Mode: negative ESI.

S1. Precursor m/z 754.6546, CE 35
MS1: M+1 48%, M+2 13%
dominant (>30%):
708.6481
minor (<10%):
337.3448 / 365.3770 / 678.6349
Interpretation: Ion formula C45H88NO7-; adduct and structure open. Class: Sphingolipids. (p = 1.00). Retention time: 9.8 min.
Peak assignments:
  708.6481: C44H86NO5-
  678.6349: C43H84NO4-
  365.3770: C25H49O-

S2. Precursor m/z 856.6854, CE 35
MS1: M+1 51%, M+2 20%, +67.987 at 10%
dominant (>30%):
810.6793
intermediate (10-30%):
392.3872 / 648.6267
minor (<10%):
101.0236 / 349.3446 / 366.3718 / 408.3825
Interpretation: Ion formula C49H94NO10-; adduct and structure open. Class: Sphingolipids. (p = 1.00). Retention time: 9.8 min.
Peak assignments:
  810.6793: C48H92NO8-
  648.6267: C42H82NO3-
  392.3872: C26H50NO-
  101.0236: C4H5O3-

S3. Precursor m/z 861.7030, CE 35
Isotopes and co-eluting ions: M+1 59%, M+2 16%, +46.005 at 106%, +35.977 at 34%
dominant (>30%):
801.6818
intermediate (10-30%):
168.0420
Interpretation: Fragments are those of a sphingomyelin. Mass fits SM 42:0;O2, C47H97N2O6P, as [M+HCOO]-. Retention time: 9.8 min.
Peak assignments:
  801.6818: C46H94N2O6P-
  168.0420: C4H11NO4P-

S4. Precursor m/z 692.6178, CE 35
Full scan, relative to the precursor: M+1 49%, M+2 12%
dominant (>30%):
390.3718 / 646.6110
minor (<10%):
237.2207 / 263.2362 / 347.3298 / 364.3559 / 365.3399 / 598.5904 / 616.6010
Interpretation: Ion formula C43H82NO5-; adduct and structure open. Class: Sphingolipids. (p = 1.00). Retention time: 9.9 min.
Peak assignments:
  646.6110: C42H80NO3-
  616.6010: C41H78NO2-
  390.3718: C26H48NO-
  364.3559: C24H46NO-
  347.3298: C24H43O-
  263.2362: C18H31O-
  237.2207: C16H29O-

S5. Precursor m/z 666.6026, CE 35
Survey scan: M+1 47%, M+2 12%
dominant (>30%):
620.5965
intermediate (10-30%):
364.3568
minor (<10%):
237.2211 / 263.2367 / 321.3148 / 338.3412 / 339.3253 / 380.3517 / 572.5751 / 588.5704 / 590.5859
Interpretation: Ion formula C41H80NO5-; adduct and structure open. Class: Sphingolipids. (p = 1.00). Retention time: 9.9 min.
Peak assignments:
  620.5965: C40H78NO3-
  590.5859: C39H76NO2-
  364.3568: C24H46NO-
  338.3412: C22H44NO-
  321.3148: C22H41O-
  237.2211: C16H29O-

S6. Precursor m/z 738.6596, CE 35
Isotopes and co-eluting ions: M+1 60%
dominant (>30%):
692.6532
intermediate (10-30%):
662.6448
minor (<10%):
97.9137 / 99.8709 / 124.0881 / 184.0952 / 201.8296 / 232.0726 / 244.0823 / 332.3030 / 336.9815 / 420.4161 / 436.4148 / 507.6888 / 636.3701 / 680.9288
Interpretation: Ion formula C45H88NO6-; adduct and structure open. Class: Sphingolipids. (p = 1.00). Retention time: 10.1 min.
Peak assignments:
  692.6532: C44H86NO4-
  662.6448: C43H84NO3-
  436.4148: C28H54NO2-
  420.4161: C28H54NO-

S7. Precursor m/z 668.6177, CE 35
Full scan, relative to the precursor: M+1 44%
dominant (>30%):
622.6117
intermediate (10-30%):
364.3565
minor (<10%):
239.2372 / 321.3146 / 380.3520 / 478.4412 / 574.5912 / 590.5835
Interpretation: Ion formula C41H82NO5-; adduct and structure open. Class: Sphingolipids. (p = 1.00). Retention time: 10.1 min.
Peak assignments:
  622.6117: C40H80NO3-
  590.5835: C39H76NO2-
  574.5912: C39H76NO-
  380.3520: C24H46NO2-
  364.3565: C24H46NO-
  321.3146: C22H41O-
  239.2372: C16H31O-

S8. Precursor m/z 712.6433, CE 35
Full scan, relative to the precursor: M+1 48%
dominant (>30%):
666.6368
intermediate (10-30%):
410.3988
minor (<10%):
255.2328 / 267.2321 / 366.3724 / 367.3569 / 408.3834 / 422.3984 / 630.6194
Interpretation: Ion formula C43H86NO6-; adduct and structure open. Class: Sphingolipids. (p = 1.00). Retention time: 10.1 min.
Peak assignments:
  666.6368: C42H84NO4-
  422.3984: C27H52NO2-
  410.3988: C26H52NO2-
  408.3834: C26H50NO2-
  367.3569: C24H47O2-
  267.2321: C17H31O2-

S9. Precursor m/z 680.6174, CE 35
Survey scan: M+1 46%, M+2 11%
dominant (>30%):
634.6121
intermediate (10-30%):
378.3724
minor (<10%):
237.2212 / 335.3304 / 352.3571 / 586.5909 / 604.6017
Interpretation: Ion formula C42H82NO5-; adduct and structure open. Class: Sphingolipids. (p = 1.00). Retention time: 10.2 min.
Peak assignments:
  634.6121: C41H80NO3-
  604.6017: C40H78NO2-
  378.3724: C25H48NO-
  335.3304: C23H43O-
  237.2212: C16H29O-

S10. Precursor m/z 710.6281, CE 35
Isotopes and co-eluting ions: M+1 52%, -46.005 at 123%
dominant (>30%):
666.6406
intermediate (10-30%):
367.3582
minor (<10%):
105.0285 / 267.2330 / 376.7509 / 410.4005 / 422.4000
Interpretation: Ion formula C43H84NO6-; adduct and structure open. Class: Sphingolipids. (p = 0.99). Retention time: 10.2 min.
Peak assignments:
  666.6406: C42H84NO4-
  422.4000: C27H52NO2-
  410.4005: C26H52NO2-
  367.3582: C24H47O2-
  267.2330: C17H31O2-

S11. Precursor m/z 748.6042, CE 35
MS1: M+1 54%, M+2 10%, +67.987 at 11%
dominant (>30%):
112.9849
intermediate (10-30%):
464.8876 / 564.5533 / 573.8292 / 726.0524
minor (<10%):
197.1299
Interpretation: Ion formula C43H83NNaO7-; adduct and structure open. Another ion of the same compound would help confirm this. (p = 0.98). Retention time: 10.2 min.
Peak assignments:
  564.5533: C40H70N-
  112.9849: C2H2NaO4-

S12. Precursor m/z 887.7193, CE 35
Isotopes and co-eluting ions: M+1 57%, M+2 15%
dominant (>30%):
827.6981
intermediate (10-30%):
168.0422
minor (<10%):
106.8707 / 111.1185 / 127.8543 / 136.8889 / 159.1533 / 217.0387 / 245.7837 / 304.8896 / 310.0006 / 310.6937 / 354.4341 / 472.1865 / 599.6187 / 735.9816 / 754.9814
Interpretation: Lipid: SM 44:1;O2 (C49H99N2O6P, [M+HCOO]-). Retention time: 10.2 min.
Peak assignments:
  827.6981: C48H96N2O6P-
  168.0422: C4H11NO4P-

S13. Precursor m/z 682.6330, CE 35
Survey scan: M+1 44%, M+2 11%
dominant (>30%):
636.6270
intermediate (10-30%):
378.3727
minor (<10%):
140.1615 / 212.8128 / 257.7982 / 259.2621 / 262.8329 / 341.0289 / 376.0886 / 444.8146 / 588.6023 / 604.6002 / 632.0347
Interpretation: Ion formula C42H84NO5-; adduct and structure open. Class: Sphingolipids. (p = 1.00). Retention time: 10.4 min.
Peak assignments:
  636.6270: C41H82NO3-
  604.6002: C40H78NO2-
  588.6023: C40H78NO-
  378.3727: C25H48NO-
  259.2621: C16H35O2-

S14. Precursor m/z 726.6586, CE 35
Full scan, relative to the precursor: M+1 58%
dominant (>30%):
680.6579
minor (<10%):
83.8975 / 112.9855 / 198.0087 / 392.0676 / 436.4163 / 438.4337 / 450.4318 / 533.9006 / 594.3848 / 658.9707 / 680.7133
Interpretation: Likely formula C42H85NO4 ([M+CH3COO]-, ion C44H88NO6-). Class: Sphingolipids. (p = 0.94). Retention time: 10.4 min.
Peak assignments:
  680.6579: C43H86NO4-
  450.4318: C29H56NO2-
  438.4337: C28H56NO2-
  436.4163: C28H54NO2-

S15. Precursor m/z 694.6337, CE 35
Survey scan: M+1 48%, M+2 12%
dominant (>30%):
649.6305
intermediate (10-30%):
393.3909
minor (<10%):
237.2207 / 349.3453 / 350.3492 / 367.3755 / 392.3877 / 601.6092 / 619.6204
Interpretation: Ion formula C43H84NO5-; adduct and structure open. Class: Sphingolipids. (p = 0.94). Retention time: 10.4 min.
Peak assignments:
  392.3877: C26H50NO-

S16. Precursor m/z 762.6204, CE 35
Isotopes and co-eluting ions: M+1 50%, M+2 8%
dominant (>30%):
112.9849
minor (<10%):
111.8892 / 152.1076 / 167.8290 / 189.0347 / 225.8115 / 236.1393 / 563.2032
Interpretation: Ion formula C44H85NNaO7-; adduct and structure open. Another ion of the same compound would help confirm this. (p = 0.92). Retention time: 10.5 min.
Peak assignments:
  112.9849: C2H2NaO4-

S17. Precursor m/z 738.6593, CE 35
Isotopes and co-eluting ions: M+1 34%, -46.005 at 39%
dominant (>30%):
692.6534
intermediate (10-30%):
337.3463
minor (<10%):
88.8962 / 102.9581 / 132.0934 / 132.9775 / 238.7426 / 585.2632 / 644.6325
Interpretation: Ion formula C45H88NO6-; adduct and structure open. Class: Sphingolipids. (p = 0.92). Retention time: 10.7 min.
Peak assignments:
  692.6534: C44H86NO4-
  644.6325: C43H82NO2-
  337.3463: C23H45O-
  132.9775: C3HO6-

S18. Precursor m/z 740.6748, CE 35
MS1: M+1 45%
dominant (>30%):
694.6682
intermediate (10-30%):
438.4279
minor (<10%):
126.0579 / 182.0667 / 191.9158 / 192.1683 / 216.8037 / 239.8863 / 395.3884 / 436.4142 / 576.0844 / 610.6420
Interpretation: Ion formula C45H90NO6-; adduct and structure open. Class: Sphingolipids. (p = 1.00). Retention time: 10.7 min.
Peak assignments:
  694.6682: C44H88NO4-
  438.4279: C28H56NO2-
  436.4142: C28H54NO2-
  395.3884: C26H51O2-
  182.0667: C5H12NO6-

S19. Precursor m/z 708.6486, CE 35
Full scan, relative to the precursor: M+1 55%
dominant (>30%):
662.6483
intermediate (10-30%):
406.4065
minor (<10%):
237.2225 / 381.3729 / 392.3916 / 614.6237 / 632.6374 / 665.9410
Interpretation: Ion formula C44H86NO5-; adduct and structure open. Class: Sphingolipids. (p = 1.00). Retention time: 10.7 min.
Peak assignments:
  662.6483: C43H84NO3-
  632.6374: C42H82NO2-
  406.4065: C27H52NO-
  392.3916: C26H50NO-
  237.2225: C16H29O-

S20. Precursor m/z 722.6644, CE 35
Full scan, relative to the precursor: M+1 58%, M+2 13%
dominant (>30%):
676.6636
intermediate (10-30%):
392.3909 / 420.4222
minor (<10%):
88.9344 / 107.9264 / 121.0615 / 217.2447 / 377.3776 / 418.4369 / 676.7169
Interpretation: Likely formula C44H87NO3 ([M+HCOO]-, ion C45H88NO5-). Class: Sphingolipids. (p = 0.97). Retention time: 11.0 min.
Peak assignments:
  676.6636: C44H86NO3-
  420.4222: C28H54NO-
  418.4369: C29H56N-
  392.3909: C26H50NO-
  377.3776: C26H49O-

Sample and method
Organism or sample type: Homo sapiens
Instrument: Obitrap ID-X Tribrid
Material: tibial bone
Decomposition stage: Fresh
Method: HILIC, negative ESI, metabolomics
Time: 2-10 days (fresh, pre-placement)
Clinical group: deceased body donor
Project: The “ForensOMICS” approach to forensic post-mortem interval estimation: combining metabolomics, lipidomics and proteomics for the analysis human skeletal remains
